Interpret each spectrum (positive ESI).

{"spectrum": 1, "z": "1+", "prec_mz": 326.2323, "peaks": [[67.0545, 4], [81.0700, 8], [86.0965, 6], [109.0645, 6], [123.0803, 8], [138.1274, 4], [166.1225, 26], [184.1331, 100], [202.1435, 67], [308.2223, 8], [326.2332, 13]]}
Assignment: The ion is C18H32NO4+. (p = 0.99). RT = 3.8 min.
Assigned peaks: 67.0545 C5H7+; 81.0700 C6H9+; 86.0965 C5H12N+; 109.0645 C7H9O+; 123.0803 C8H11O+; 138.1274 C9H16N+; 166.1225 C10H16NO+; 184.1331 C10H18NO2+; 202.1435 C10H20NO3+; 308.2223 C18H30NO3+; 326.2332 precursor

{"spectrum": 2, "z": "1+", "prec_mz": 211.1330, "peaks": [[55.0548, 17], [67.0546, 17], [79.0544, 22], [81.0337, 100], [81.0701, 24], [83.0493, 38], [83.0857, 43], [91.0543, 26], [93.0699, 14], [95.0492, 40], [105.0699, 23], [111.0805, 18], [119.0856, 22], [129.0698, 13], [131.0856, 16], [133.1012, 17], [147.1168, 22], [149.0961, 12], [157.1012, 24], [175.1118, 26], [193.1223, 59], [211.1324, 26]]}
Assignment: The ion is C12H19O3+. (p = 1.00). RT = 3.6 min.
Assigned peaks: 55.0548 C4H7+; 67.0546 C5H7+; 79.0544 C6H7+; 81.0337 C5H5O+; 81.0701 C6H9+; 83.0493 C5H7O+; 83.0857 C6H11+; 91.0543 C7H7+; 93.0699 C7H9+; 95.0492 C6H7O+; 105.0699 C8H9+; 111.0805 C7H11O+; 119.0856 C9H11+; 129.0698 C10H9+; 131.0856 C10H11+; 149.0961 C10H13O+; 157.1012 C12H13+; 175.1118 C12H15O+; 193.1223 C12H17O2+; 211.1324 precursor

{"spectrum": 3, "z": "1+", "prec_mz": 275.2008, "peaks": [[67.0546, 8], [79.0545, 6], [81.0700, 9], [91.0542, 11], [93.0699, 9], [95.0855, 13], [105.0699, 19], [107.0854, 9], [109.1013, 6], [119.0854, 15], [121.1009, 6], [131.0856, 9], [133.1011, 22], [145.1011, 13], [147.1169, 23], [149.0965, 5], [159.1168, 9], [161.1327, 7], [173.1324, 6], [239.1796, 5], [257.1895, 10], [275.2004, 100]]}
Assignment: The ion is C18H27O2+. (p = 1.00). RT = 3.7 min.
Assigned peaks: 67.0546 C5H7+; 79.0545 C6H7+; 81.0700 C6H9+; 91.0542 C7H7+; 93.0699 C7H9+; 95.0855 C7H11+; 105.0699 C8H9+; 107.0854 C8H11+; 109.1013 C8H13+; 119.0854 C9H11+; 131.0856 C10H11+; 145.1011 C11H13+; 149.0965 C10H13O+; 159.1168 C12H15+; 161.1327 C12H17+; 173.1324 C13H17+; 239.1796 C18H23+; 257.1895 C18H25O+; 275.2004 precursor

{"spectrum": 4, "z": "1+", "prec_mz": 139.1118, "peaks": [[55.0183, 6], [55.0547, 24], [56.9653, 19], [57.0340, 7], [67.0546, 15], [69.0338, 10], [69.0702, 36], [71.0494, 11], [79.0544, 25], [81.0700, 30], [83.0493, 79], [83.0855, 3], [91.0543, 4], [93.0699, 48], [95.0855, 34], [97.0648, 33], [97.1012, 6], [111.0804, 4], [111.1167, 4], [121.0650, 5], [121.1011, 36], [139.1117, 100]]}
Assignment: The ion is C9H15O+. (p = 1.00). RT = 3.8 min.
Assigned peaks: 55.0183 C3H3O+; 55.0547 C4H7+; 57.0340 C3H5O+; 67.0546 C5H7+; 69.0338 C4H5O+; 69.0702 C5H9+; 71.0494 C4H7O+; 79.0544 C6H7+; 81.0700 C6H9+; 83.0493 C5H7O+; 83.0855 C6H11+; 91.0543 C7H7+; 93.0699 C7H9+; 95.0855 C7H11+; 97.0648 C6H9O+; 97.1012 C7H13+; 111.0804 C7H11O+; 111.1167 C8H15+; 139.1117 precursor
Chance of each structure for C9H14O [M+H]+: 2,4-Nonadienal, CCCCC=CC=CC=O, p=0.17; Isophorone, CC1=CC(=O)CC(C)(C)C1, p=0.10; CC(C)C1C=CC(=O)CC1, p=0.04; not listed, p=0.69

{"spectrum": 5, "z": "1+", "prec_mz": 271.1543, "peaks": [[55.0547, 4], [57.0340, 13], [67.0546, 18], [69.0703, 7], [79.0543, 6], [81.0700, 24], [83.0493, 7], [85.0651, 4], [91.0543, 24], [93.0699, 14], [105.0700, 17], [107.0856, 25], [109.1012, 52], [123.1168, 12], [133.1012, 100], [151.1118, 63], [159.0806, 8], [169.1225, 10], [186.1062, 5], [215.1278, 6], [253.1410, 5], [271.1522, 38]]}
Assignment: The ion is C14H23O5+. (p = 0.99). RT = 3.7 min.
Assigned peaks: 55.0547 C4H7+; 57.0340 C3H5O+; 67.0546 C5H7+; 69.0703 C5H9+; 79.0543 C6H7+; 81.0700 C6H9+; 83.0493 C5H7O+; 85.0651 C5H9O+; 91.0543 C7H7+; 93.0699 C7H9+; 105.0700 C8H9+; 107.0856 C8H11+; 109.1012 C8H13+; 123.1168 C9H15+; 151.1118 C10H15O+; 159.0806 C11H11O+; 169.1225 C10H17O2+; 215.1278 C11H19O4+; 271.1522 precursor

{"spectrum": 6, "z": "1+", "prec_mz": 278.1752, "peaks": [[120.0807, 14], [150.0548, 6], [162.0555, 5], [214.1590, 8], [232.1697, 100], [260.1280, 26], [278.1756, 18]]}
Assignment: Likely formula C16H23NO3 ([M+H]+, ion C16H24NO3+). (p = 0.94). RT = 3.6 min.
Assigned peaks: 120.0807 C8H10N+; 150.0548 C8H8NO2+; 162.0555 C9H8NO2+; 214.1590 C15H20N+; 232.1697 C15H22NO+; 278.1756 precursor
Chance of each structure for C16H23NO3 [M+H]+: CCCCCC(=O)CNC(Cc1ccccc1)C(=O)O (in silico), p=0.18; not listed, p=0.82

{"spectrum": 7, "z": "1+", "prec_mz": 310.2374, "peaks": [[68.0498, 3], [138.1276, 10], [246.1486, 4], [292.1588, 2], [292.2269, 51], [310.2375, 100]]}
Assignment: The ion is C18H32NO3+. (p = 0.99). RT = 3.8 min.
Assigned peaks: 68.0498 C4H6N+; 138.1276 C9H16N+; 292.2269 C18H30NO2+; 310.2375 precursor

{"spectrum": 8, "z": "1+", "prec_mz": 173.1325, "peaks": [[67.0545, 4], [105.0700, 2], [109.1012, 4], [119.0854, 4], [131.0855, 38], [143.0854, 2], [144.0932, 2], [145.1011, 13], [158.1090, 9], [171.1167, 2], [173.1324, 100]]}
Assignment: The ion is C13H17+. (p = 1.00). RT = 3.8 min.
Assigned peaks: 67.0545 C5H7+; 105.0700 C8H9+; 109.1012 C8H13+; 119.0854 C9H11+; 131.0855 C10H11+; 143.0854 C11H11+; 145.1011 C11H13+; 158.1090 C12H14+•; 173.1324 precursor

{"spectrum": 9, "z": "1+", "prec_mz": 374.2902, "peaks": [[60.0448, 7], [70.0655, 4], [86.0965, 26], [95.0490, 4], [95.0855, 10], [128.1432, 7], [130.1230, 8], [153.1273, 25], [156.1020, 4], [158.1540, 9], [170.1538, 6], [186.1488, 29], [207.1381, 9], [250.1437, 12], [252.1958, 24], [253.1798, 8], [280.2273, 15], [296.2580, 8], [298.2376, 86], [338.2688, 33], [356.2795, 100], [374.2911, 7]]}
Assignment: Best ion formula, uncertain: C20H40NO5+. (p = 0.76). RT = 3.7 min.
Assigned peaks: 60.0448 C2H6NO+; 70.0655 C4H8N+; 86.0965 C5H12N+; 95.0490 C6H7O+; 95.0855 C7H11+; 128.1432 C8H18N+; 130.1230 C7H16NO+; 153.1273 C10H17O+; 156.1020 C8H14NO2+; 158.1540 C9H20NO+; 170.1538 C10H20NO+; 186.1488 C10H20NO2+; 280.2273 C17H30NO2+; 296.2580 C18H34NO2+; 298.2376 C17H32NO3+; 338.2688 C20H36NO3+; 356.2795 C20H38NO4+; 374.2911 precursor

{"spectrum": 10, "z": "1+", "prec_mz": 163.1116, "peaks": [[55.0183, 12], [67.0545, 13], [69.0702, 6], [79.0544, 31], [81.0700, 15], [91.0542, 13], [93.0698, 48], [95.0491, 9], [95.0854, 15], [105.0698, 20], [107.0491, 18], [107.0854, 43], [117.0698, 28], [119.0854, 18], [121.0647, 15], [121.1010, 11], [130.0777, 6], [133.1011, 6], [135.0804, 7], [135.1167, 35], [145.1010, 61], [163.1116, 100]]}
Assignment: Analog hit: Dihydrojasmonic Acid | CCCCCC1C(=O)CCC1CC(=O)O | [M+H-2H2O]+ | delta -14.0157 | -CH2. That gives C11H15O+. The formula is firmer than the structure. RT = 3.9 min.
Assigned peaks: 55.0183 C3H3O+; 67.0545 C5H7+; 69.0702 C5H9+; 79.0544 C6H7+; 81.0700 C6H9+; 91.0542 C7H7+; 93.0698 C7H9+; 95.0491 C6H7O+; 95.0854 C7H11+; 105.0698 C8H9+; 107.0491 C7H7O+; 107.0854 C8H11+; 117.0698 C9H9+; 119.0854 C9H11+; 121.0647 C8H9O+; 130.0777 C10H10+•; 135.0804 C9H11O+; 145.1010 C11H13+; 163.1116 precursor

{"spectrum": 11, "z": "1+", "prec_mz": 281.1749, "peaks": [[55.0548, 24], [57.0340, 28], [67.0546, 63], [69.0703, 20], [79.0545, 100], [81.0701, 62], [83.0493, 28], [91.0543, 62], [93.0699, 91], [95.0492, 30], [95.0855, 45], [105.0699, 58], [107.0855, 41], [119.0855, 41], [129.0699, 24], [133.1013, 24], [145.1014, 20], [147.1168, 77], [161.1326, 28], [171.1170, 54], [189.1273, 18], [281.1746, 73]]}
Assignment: The ion is C16H25O4+. (p = 1.00). RT = 3.7 min.
Assigned peaks: 55.0548 C4H7+; 57.0340 C3H5O+; 67.0546 C5H7+; 69.0703 C5H9+; 79.0545 C6H7+; 81.0701 C6H9+; 83.0493 C5H7O+; 91.0543 C7H7+; 93.0699 C7H9+; 95.0492 C6H7O+; 95.0855 C7H11+; 105.0699 C8H9+; 107.0855 C8H11+; 119.0855 C9H11+; 129.0699 C10H9+; 145.1014 C11H13+; 161.1326 C12H17+; 171.1170 C13H15+; 189.1273 C13H17O+; 281.1746 precursor

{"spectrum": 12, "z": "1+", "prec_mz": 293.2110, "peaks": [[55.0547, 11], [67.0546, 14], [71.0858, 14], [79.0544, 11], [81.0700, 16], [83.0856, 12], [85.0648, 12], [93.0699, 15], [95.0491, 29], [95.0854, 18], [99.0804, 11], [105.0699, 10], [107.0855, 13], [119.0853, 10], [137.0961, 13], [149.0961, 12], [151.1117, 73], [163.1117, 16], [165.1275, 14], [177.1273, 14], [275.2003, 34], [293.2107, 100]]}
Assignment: The ion is C18H29O3+. (p = 1.00). RT = 3.8 min.
Assigned peaks: 55.0547 C4H7+; 67.0546 C5H7+; 71.0858 C5H11+; 79.0544 C6H7+; 81.0700 C6H9+; 83.0856 C6H11+; 85.0648 C5H9O+; 93.0699 C7H9+; 95.0491 C6H7O+; 95.0854 C7H11+; 99.0804 C6H11O+; 105.0699 C8H9+; 107.0855 C8H11+; 119.0853 C9H11+; 137.0961 C9H13O+; 149.0961 C10H13O+; 151.1117 C10H15O+; 163.1117 C11H15O+; 165.1275 C11H17O+; 177.1273 C12H17O+; 275.2003 C18H27O2+; 293.2107 precursor

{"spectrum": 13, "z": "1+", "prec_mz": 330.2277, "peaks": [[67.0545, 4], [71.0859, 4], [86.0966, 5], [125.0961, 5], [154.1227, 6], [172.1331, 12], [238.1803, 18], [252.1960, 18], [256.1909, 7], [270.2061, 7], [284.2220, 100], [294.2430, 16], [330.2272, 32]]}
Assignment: Likely formula C17H31NO5 ([M+H]+, ion C17H32NO5+). (p = 0.91). RT = 3.8 min.
Assigned peaks: 67.0545 C5H7+; 71.0859 C5H11+; 86.0966 C5H12N+; 125.0961 C8H13O+; 154.1227 C9H16NO+; 172.1331 C9H18NO2+; 238.1803 C14H24NO2+; 252.1960 C15H26NO2+; 256.1909 C14H26NO3+; 270.2061 C15H28NO3+; 284.2220 C16H30NO3+; 330.2272 precursor

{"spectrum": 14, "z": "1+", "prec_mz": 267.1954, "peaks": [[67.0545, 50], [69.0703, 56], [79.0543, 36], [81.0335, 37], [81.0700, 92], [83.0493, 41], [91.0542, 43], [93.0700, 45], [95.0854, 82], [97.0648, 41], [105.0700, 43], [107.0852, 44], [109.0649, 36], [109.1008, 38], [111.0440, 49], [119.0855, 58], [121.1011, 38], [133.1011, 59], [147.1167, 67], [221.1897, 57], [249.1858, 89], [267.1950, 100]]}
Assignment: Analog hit: FA 18:2;O3 | [M+H-2H2O]+ | delta -26.0157 | -C2H2. Ion formula C16H27O3+. Treat the relationship as a lead only. RT = 3.9 min.
Assigned peaks: 67.0545 C5H7+; 69.0703 C5H9+; 79.0543 C6H7+; 81.0335 C5H5O+; 81.0700 C6H9+; 83.0493 C5H7O+; 91.0542 C7H7+; 93.0700 C7H9+; 95.0854 C7H11+; 97.0648 C6H9O+; 105.0700 C8H9+; 107.0852 C8H11+; 109.0649 C7H9O+; 109.1008 C8H13+; 119.0855 C9H11+; 221.1897 C15H25O+; 267.1950 precursor

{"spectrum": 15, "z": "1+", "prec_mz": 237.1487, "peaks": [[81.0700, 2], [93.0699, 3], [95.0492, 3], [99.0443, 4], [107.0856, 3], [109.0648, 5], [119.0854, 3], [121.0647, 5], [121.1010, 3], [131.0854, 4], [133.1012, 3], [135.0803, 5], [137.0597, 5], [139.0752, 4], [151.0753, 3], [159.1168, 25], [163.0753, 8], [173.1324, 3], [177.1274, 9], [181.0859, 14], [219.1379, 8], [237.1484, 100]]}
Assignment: Likely formula C14H20O3 ([M+H]+, ion C14H21O3+). (p = 0.90). RT = 3.7 min.
Assigned peaks: 81.0700 C6H9+; 93.0699 C7H9+; 95.0492 C6H7O+; 99.0443 C5H7O2+; 107.0856 C8H11+; 109.0648 C7H9O+; 119.0854 C9H11+; 121.0647 C8H9O+; 131.0854 C10H11+; 135.0803 C9H11O+; 137.0597 C8H9O2+; 139.0752 C8H11O2+; 151.0753 C9H11O2+; 159.1168 C12H15+; 163.0753 C10H11O2+; 173.1324 C13H17+; 177.1274 C12H17O+; 181.0859 C10H13O3+; 219.1379 C14H19O2+; 237.1484 precursor

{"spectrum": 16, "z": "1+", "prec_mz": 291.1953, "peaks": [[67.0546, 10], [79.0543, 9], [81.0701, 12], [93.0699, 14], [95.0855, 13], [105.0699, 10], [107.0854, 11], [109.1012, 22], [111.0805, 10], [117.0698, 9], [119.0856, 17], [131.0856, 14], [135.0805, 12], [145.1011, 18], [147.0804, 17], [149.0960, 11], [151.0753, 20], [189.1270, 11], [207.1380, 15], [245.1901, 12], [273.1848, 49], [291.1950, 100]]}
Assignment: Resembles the [M+H-2H2O]+ spectrum of FA 18:2;O3 (m/z 293.2111); the precursor differs by -H2. Ion formula C18H27O3+. The scaffold is a hypothesis. RT = 3.9 min.
Assigned peaks: 67.0546 C5H7+; 79.0543 C6H7+; 81.0701 C6H9+; 93.0699 C7H9+; 95.0855 C7H11+; 105.0699 C8H9+; 107.0854 C8H11+; 109.1012 C8H13+; 117.0698 C9H9+; 119.0856 C9H11+; 131.0856 C10H11+; 135.0805 C9H11O+; 145.1011 C11H13+; 147.0804 C10H11O+; 149.0960 C10H13O+; 245.1901 C17H25O+; 273.1848 C18H25O2+; 291.1950 precursor

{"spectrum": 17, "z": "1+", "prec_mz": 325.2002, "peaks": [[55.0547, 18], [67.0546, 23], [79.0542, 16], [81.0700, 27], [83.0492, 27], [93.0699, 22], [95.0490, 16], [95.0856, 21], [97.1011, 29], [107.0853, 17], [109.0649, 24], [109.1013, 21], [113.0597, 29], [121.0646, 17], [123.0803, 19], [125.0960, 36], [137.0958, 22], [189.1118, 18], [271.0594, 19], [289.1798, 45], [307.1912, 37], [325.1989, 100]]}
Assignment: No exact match. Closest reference: FA 18:3;O2 ([M+H-H2O]+ 293.2111), shifted by +31.9898 (+O2). Ion formula C18H29O5+. The scaffold is a hypothesis. RT = 3.9 min.
Assigned peaks: 55.0547 C4H7+; 67.0546 C5H7+; 79.0542 C6H7+; 81.0700 C6H9+; 83.0492 C5H7O+; 93.0699 C7H9+; 95.0490 C6H7O+; 95.0856 C7H11+; 97.1011 C7H13+; 107.0853 C8H11+; 109.0649 C7H9O+; 109.1013 C8H13+; 113.0597 C6H9O2+; 121.0646 C8H9O+; 123.0803 C8H11O+; 125.0960 C8H13O+; 137.0958 C9H13O+; 307.1912 C18H27O4+; 325.1989 precursor

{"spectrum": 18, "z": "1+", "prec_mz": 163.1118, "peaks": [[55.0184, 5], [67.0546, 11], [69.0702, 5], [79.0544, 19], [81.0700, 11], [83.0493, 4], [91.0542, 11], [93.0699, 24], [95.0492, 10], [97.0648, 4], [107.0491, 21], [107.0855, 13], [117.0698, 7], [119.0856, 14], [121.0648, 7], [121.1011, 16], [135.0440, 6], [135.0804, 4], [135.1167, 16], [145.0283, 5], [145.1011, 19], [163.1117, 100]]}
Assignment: The ion is C11H15O+. (p = 0.99). RT = 3.6 min.
Assigned peaks: 55.0184 C3H3O+; 67.0546 C5H7+; 69.0702 C5H9+; 79.0544 C6H7+; 81.0700 C6H9+; 83.0493 C5H7O+; 91.0542 C7H7+; 93.0699 C7H9+; 95.0492 C6H7O+; 97.0648 C6H9O+; 107.0491 C7H7O+; 107.0855 C8H11+; 117.0698 C9H9+; 119.0856 C9H11+; 121.0648 C8H9O+; 135.0804 C9H11O+; 145.1011 C11H13+; 163.1117 precursor

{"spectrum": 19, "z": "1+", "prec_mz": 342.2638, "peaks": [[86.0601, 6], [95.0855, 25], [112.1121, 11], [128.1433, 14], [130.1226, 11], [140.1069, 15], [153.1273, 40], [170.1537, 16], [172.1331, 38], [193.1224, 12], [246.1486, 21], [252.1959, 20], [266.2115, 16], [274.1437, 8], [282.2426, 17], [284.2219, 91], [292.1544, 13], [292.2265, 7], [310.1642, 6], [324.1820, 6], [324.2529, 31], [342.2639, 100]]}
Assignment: The ion is C19H36NO4+. (p = 0.99). RT = 3.9 min.
Assigned peaks: 86.0601 C4H8NO+; 95.0855 C7H11+; 112.1121 C7H14N+; 128.1433 C8H18N+; 130.1226 C7H16NO+; 140.1069 C8H14NO+; 153.1273 C10H17O+; 170.1537 C10H20NO+; 172.1331 C9H18NO2+; 252.1959 C15H26NO2+; 266.2115 C16H28NO2+; 282.2426 C17H32NO2+; 284.2219 C16H30NO3+; 292.2265 C18H30NO2+; 324.2529 C19H34NO3+; 342.2639 precursor

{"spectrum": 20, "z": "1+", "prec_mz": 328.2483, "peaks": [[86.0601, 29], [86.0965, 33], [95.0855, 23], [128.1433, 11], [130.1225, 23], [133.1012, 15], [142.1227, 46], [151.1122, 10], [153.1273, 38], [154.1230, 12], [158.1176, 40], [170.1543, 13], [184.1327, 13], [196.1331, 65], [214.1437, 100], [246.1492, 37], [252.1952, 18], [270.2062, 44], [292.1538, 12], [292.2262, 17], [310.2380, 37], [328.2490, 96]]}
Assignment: The ion is C18H34NO4+. (p = 0.99). RT = 3.6 min.
Assigned peaks: 86.0601 C4H8NO+; 86.0965 C5H12N+; 95.0855 C7H11+; 128.1433 C8H18N+; 130.1225 C7H16NO+; 142.1227 C8H16NO+; 151.1122 C10H15O+; 153.1273 C10H17O+; 154.1230 C9H16NO+; 158.1176 C8H16NO2+; 170.1543 C10H20NO+; 184.1327 C10H18NO2+; 196.1331 C11H18NO2+; 214.1437 C11H20NO3+; 252.1952 C15H26NO2+; 270.2062 C15H28NO3+; 292.2262 C18H30NO2+; 310.2380 C18H32NO3+; 328.2490 precursor

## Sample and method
Source given for the study: environmental samples
Instrument: Q Exactive
Sample: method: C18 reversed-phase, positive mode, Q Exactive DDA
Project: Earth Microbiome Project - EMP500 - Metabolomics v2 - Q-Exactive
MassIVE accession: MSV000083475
